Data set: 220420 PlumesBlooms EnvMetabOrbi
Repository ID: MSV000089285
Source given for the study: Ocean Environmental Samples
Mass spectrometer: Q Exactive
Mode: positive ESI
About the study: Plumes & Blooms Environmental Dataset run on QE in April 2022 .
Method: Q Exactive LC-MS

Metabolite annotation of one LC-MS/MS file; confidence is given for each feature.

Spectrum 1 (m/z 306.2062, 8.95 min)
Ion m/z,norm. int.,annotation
91.0542,193,C7H7+
105.0699,46,C8H9+
117.0699,130,C9H9+
120.0809,40,C8H10N+
129.0699,67,C10H9+
131.0856,116,C10H11+
141.0699,80,C11H9+
197.1325,328,C15H17+
215.1432,82,C15H19O+
232.1697,999,C15H22NO+
274.1801,394,C17H24NO2+
306.2067,83,C18H28NO3+ (precursor)
-> The ion is C18H28NO3+.

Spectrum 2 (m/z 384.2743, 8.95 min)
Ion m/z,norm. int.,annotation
79.0544,436,C6H7+
81.0700,714,C6H9+
91.0542,792,C7H7+
93.0699,694,C7H9+
95.0855,488,C7H11+
105.0699,553,C8H9+
107.0855,549,C8H11+
117.0699,999,C9H9+
119.0855,676,C9H11+
129.0698,436,C10H9+
131.0855,791,C10H11+
133.1012,898,C10H13+
139.0754,527,C8H11O2+
143.0854,539,C11H11+
145.1012,621,C11H13+
147.1170,412,C11H15+
157.1011,647,C12H13+
159.1168,631,C12H15+
161.0961,975,C11H13O+
169.1010,564,C13H13+
173.1325,554,C13H17+
183.1166,799,C14H15+
187.1117,439,C13H15O+
201.1273,740,C14H17O+
219.1379,427,
229.1223,550,
335.1485,415,
349.2008,450,
-> C21H38NO5+; most likely C21H34O5 as [M+NH4]+. No structure assigned.

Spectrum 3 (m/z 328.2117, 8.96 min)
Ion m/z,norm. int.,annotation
83.0857,126,C6H11+
107.0856,99,C8H11+
121.1012,53,C9H13+
149.0962,303,C10H13O+
155.1067,86,C9H15O2+
159.1169,51,C12H15+
161.1326,59,C12H17+
165.0912,44,C10H13O2+
175.1118,51,C12H15O+
187.1119,57,
187.1480,61,C14H19+
191.1066,135,
196.1695,58,C12H22NO+
199.1480,58,C15H19+
201.1637,177,C15H21+
215.1433,104,C15H19O+
219.1018,124,
229.1588,511,C16H21O+
231.1745,71,C16H23O+
233.1176,101,C14H17O3+
233.1534,75,C15H21O2+
247.1694,329,C16H23O2+
257.1537,255,C17H21O2+
261.1484,46,C16H21O3+
265.1799,87,C16H25O3+
275.1642,999,C17H23O3+
293.1749,715,C17H25O4+
311.1853,409,C17H27O5+
-> C17H30NO5+; most likely C17H26O5 as [M+NH4]+. No structure assigned.

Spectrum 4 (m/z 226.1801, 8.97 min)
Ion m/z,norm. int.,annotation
75.0266,173,
79.0544,51,C6H7+
81.0701,246,C6H9+
83.0857,203,C6H11+
91.0543,37,C7H7+
93.0700,87,C7H9+
95.0856,179,C7H11+
97.0649,64,C6H9O+
97.1012,139,C7H13+
100.0757,45,C5H10NO+
107.0856,176,C8H11+
109.1015,39,C8H13+
110.0965,44,C7H12N+
111.0804,67,C7H11O+
114.0914,52,C6H12NO+
121.1012,151,C9H13+
124.1122,79,C8H14N+
131.0856,53,C10H11+
135.1169,47,C10H15+
138.1279,53,C9H16N+
163.1483,341,C12H19+
173.1325,93,C13H17+
180.1747,761,C12H22N+
181.1588,119,C12H21O+
190.1587,44,C13H20N+
198.1852,93,
208.1695,199,C13H22NO+
226.1803,999,C13H24NO2+ (precursor)
-> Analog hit: Brassylic acid | O=C(O)CCCCCCCCCCCC(=O)O | [M+H-H2O]+ | delta -0.9840 | +HN -O. Ion formula C13H24NO2+. Treat the relationship as a lead only.

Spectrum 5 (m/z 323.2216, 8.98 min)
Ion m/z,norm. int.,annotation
79.0545,254,C6H7+
81.0701,345,C6H9+
91.0543,383,C7H7+
93.0699,356,C7H9+
95.0856,232,C7H11+
105.0699,364,C8H9+
107.0856,285,C8H11+
119.0856,417,C9H11+
121.1012,566,C9H13+
131.0856,352,C10H11+
133.1012,999,C10H13+
135.1168,423,C10H15+
143.0857,136,C11H11+
145.1012,322,C11H13+
147.1169,705,C11H15+
149.0961,127,C10H13O+
157.1013,219,C12H13+
171.1169,359,C13H15+
179.0706,130,C10H11O3+
180.0737,143,
185.1326,139,
189.1637,172,C14H21+
203.1796,223,C15H23+
213.1639,839,C16H21+
231.1745,852,C16H23O+
249.1848,119,C16H25O2+
305.2110,129,C19H29O3+
323.2216,575,C19H31O4+ (precursor)
-> The ion is C19H31O4+.

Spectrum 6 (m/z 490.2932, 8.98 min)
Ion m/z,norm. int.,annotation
86.0965,185,C5H12N+
93.0700,41,C7H9+
104.1070,802,C5H14NO+
124.9998,78,C2H6O4P+
184.0734,999,C5H15NO4P+
472.2831,73,C24H43NO6P+
490.2937,155,C24H45NO7P+ (precursor)
-> [M+H]+ of LPC 16:3, C24H44NO7P (rule-based lipid annotation).

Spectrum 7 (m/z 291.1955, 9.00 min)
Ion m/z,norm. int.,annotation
95.0492,41,C6H7O+
95.0855,49,C7H11+
107.0856,51,C8H11+
119.0856,58,C9H11+
133.1012,85,C10H13+
137.0962,73,C9H13O+
149.0962,50,C10H13O+
157.1014,42,C12H13+
161.1325,43,C12H17+
171.1170,82,C13H15+
175.0756,50,C11H11O2+
175.1118,141,C12H15O+
189.1275,45,C13H17O+
199.1118,46,
203.1432,98,C14H19O+
211.1481,71,C16H19+
213.1637,101,C16H21+
215.1432,56,C15H19O+
217.1218,40,C14H17O2+
229.1588,151,C16H21O+
231.1388,130,C15H19O2+
231.1743,286,C16H23O+
255.1745,153,C18H23O+
259.1330,209,
273.1850,999,C18H25O2+
291.1951,427,C18H27O3+ (precursor)
-> C18H27O3+; most likely C18H26O3 as [M+H]+. No structure assigned.

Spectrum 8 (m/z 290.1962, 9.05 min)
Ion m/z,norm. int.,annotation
109.1012,82,C8H13+
111.0441,206,C6H7O2+
111.0804,43,C7H11O+
121.1012,48,C9H13+
135.1168,77,C10H15+
145.1013,58,C11H13+
147.1168,41,C11H15+
153.1274,170,C10H17O+
163.1118,331,C11H15O+
173.0961,79,C12H13O+
181.1223,420,C11H17O2+
191.1066,559,C12H15O2+
209.1172,400,C12H17O3+
227.1278,999,C12H19O4+
241.1435,531,
-> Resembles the [M+NH4]+ spectrum of 4-Oxododecanedioic acid (O=C(O)CCCCCCCC(=O)CCC(=O)O, m/z 262.1649); the precursor differs by +C2H4. Ion C14H28NO5+, neutral C14H24O5. The formula is firmer than the structure.

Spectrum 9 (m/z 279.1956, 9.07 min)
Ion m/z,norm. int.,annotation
107.0856,71,C8H11+
119.0856,75,C9H11+
121.1013,65,C9H13+
131.0857,100,C10H11+
133.1012,70,C10H13+
135.0806,62,C9H11O+
145.1014,232,C11H13+
149.0235,102,
149.0965,67,C10H13O+
159.1170,254,C12H15+
163.1120,61,C11H15O+
173.0966,72,
173.1325,132,C13H17+
177.0913,76,C11H13O2+
187.1118,94,
191.1070,140,C12H15O2+
201.1275,159,C14H17O+
201.1638,212,C15H21+
205.1227,133,C13H17O2+
205.1589,160,C14H21O+
219.1382,362,C14H19O2+
219.1721,70,
229.1229,82,
233.1534,75,C15H21O2+
247.1333,168,
247.1695,999,C16H23O2+
261.1489,230,
279.1958,140,C17H27O3+ (precursor)
-> The ion is C17H27O3+.

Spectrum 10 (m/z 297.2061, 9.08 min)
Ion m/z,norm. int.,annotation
81.0702,59,C6H9+
93.0700,59,C7H9+
95.0856,60,C7H11+
105.0700,55,C8H9+
107.0859,58,C8H11+
109.0650,54,C7H9O+
113.0598,159,C6H9O2+
119.0856,71,C9H11+
121.1012,66,C9H13+
131.0855,78,C10H11+
141.0546,113,C7H9O3+
145.1013,269,C11H13+
159.1170,272,C12H15+
163.1119,342,C11H15O+
177.0912,57,
187.1117,140,
191.1068,224,
201.1639,179,C15H21+
205.1226,250,
205.1588,138,C14H21O+
219.1385,106,C14H19O2+
219.1741,125,C15H23O+
233.1173,112,
237.1274,138,
247.1338,67,
247.1695,999,C16H23O2+
265.1438,102,
279.1970,184,
-> C17H29O4+; most likely C17H28O4 as [M+H]+. No structure assigned.

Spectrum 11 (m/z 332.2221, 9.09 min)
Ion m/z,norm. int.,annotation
81.0700,76,C6H9+
91.0541,194,C7H7+
95.0854,125,C7H11+
105.0698,93,C8H9+
109.1011,121,C8H13+
117.0697,228,C9H9+
120.0806,493,C8H10N+
123.1166,138,C9H15+
129.0697,176,C10H9+
131.0854,252,C10H11+
143.0854,102,C11H11+
145.1010,108,C11H13+
157.1011,113,C12H13+
162.0912,185,C10H12NO+
171.1166,190,C13H15+
227.1793,79,C17H23+
237.1637,123,C18H21+
244.2057,999,C17H26N+
255.1740,81,C18H23O+
272.2006,63,C18H26NO+
286.2162,435,C19H28NO+
314.2111,151,C20H28NO2+
-> The ion is C20H30NO3+.

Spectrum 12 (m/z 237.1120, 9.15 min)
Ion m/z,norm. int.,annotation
83.0493,55,C5H7O+
111.0441,199,C6H7O2+
125.0598,56,C7H9O2+
153.0547,196,C8H9O3+
163.1118,71,C11H15O+
177.1276,103,
181.0496,65,C9H9O4+
181.1224,114,C11H17O2+
191.1067,169,C12H15O2+
205.1225,222,
209.1173,999,C12H17O3+
237.1121,119,C13H17O4+ (precursor)
-> The ion is C13H17O4+.

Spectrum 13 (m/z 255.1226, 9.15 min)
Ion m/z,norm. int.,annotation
111.0441,82,C6H7O2+
153.0547,128,C8H9O3+
181.1223,51,C11H17O2+
191.1067,75,C12H15O2+
209.1173,999,C12H17O3+
237.1122,343,C13H17O4+
-> The ion is C13H19O5+.

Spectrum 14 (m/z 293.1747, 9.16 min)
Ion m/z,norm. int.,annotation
81.0701,101,C6H9+
95.0856,101,C7H11+
107.0856,95,C8H11+
109.1013,205,C8H13+
111.0441,92,C6H7O2+
119.0856,142,C9H11+
121.1012,101,C9H13+
139.0754,102,C8H11O2+
145.1012,101,C11H13+
149.0963,114,C10H13O+
153.0546,128,C8H9O3+
159.1170,117,C12H15+
163.1119,98,C11H15O+
173.0960,103,C12H13O+
173.1327,110,C13H17+
181.0497,256,C9H9O4+
187.1121,124,C13H15O+
191.1069,261,C12H15O2+
201.1275,119,C14H17O+
209.1173,653,C12H17O3+
215.1434,104,C15H19O+
219.1019,150,C13H15O3+
233.1536,205,C15H21O2+
237.1122,999,C13H17O4+
247.1694,140,C16H23O2+
261.1486,200,C16H21O3+
275.1645,540,C17H23O3+
293.1746,406,C17H25O4+ (precursor)
-> The ion is C17H25O4+.

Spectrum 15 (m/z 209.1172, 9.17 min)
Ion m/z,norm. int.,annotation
81.0700,47,C6H9+
83.0493,132,C5H7O+
93.0700,121,C7H9+
95.0857,57,C7H11+
97.0649,59,C6H9O+
105.0699,48,C8H9+
107.0491,71,C7H7O+
107.0856,139,C8H11+
109.0284,59,C6H5O2+
111.0441,227,C6H7O2+
121.1012,99,C9H13+
125.0598,148,C7H9O2+
131.0856,77,C10H11+
135.0441,67,C8H7O2+
135.0805,160,C9H11O+
135.1170,80,C10H15+
145.1014,65,C11H13+
149.0961,199,C10H13O+
149.1324,59,
151.1121,70,C10H15O+
153.0549,242,C8H9O3+
153.0906,67,C9H13O2+
163.1118,135,C11H15O+
177.0916,61,C11H13O2+
177.1274,48,
181.1223,230,C11H17O2+
191.1068,196,C12H15O2+
209.1170,999,C12H17O3+ (precursor)
-> The ion is C12H17O3+. Possibly an in-source product of 12.

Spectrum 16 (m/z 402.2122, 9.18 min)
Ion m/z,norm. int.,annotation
75.0443,130,C3H7O2+
81.0701,44,C6H9+
85.0285,49,C4H5O2+
109.0648,90,C7H9O+
137.0596,75,C8H9O2+
141.0910,96,C8H13O2+
151.0753,165,C9H11O2+
165.0547,49,C9H9O3+
169.0860,599,C9H13O3+
179.0702,72,C10H11O3+
197.0808,849,C10H13O4+
201.0909,47,C13H13O2+
215.0911,78,C10H15O5+
215.1072,90,C14H15O2+
229.1071,999,C11H17O5+
243.1016,135,
275.1278,792,C16H19O4+
303.1230,169,C17H19O5+
321.1332,56,C17H21O6+
335.1490,181,C18H23O6+
353.1595,106,C18H25O7+
-> C19H32NO8+; most likely C19H28O8 as [M+NH4]+. No structure assigned.

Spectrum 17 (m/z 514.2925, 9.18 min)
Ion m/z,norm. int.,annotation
86.0965,231,C5H12N+
104.1069,929,C5H14NO+
124.9998,106,C2H6O4P+
184.0733,999,C5H15NO4P+
496.2822,70,C26H43NO6P+
514.2926,127,C26H45NO7P+ (precursor)
-> lysophosphatidylcholine; LPC 18:5; C26H44NO7P; [M+H]+.

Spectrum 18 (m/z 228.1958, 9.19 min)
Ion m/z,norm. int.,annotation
79.0544,52,C6H7+
81.0700,392,C6H9+
83.0856,345,C6H11+
85.0648,55,C5H9O+
91.0541,61,C7H7+
93.0699,129,C7H9+
95.0855,999,C7H11+
97.0647,92,C6H9O+
97.1011,279,C7H13+
105.0698,76,C8H9+
107.0855,81,C8H11+
109.1011,639,C8H13+
111.0804,112,C7H11O+
111.1167,41,C8H15+
119.0855,203,C9H11+
121.1011,62,C9H13+
123.0803,52,C8H11O+
123.1167,78,C9H15+
133.1011,246,C10H13+
135.1167,71,C10H15+
137.0960,92,
147.1167,145,C11H15+
149.1324,83,C11H17+
151.1480,116,C11H19+
175.1480,759,C13H19+
193.1586,313,C13H21O+
211.1694,98,C13H23O2+
228.1957,138,C13H26NO2+ (precursor)
-> The ion is C13H26NO2+. Likely class: Fatty Acyls.

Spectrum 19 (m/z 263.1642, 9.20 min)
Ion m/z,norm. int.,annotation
79.0544,167,C6H7+
81.0700,152,C6H9+
83.0857,89,C6H11+
91.0543,361,C7H7+
93.0699,194,C7H9+
95.0855,183,C7H11+
97.0648,145,C6H9O+
105.0699,166,C8H9+
107.0855,168,C8H11+
109.0648,119,C7H9O+
111.0441,91,C6H7O2+
117.0699,148,C9H9+
119.0855,409,C9H11+
121.0648,420,C8H9O+
123.0804,93,C8H11O+
131.0855,168,C10H11+
133.1012,210,C10H13+
135.0804,337,C9H11O+
143.0856,162,C11H11+
147.0804,999,C10H11O+
149.0961,110,C10H13O+
157.1013,121,C12H13+
159.1169,111,C12H15+
161.0961,392,C11H13O+
177.1274,186,C12H17O+
227.1432,97,C16H19O+
245.1537,133,C16H21O2+
263.1649,124,C16H23O3+ (precursor)
-> The ion is C16H23O3+.

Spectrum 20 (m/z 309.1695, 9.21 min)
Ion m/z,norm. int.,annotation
207.1015,139,C12H15O3+
217.1223,44,C14H17O2+
231.1379,42,C15H19O2+
234.1575,56,
235.1325,59,C14H19O3+
263.1643,911,C16H23O3+
274.1882,59,
291.1592,999,C17H23O4+
309.1703,155,C17H25O5+ (precursor)
-> The ion is C17H25O5+.
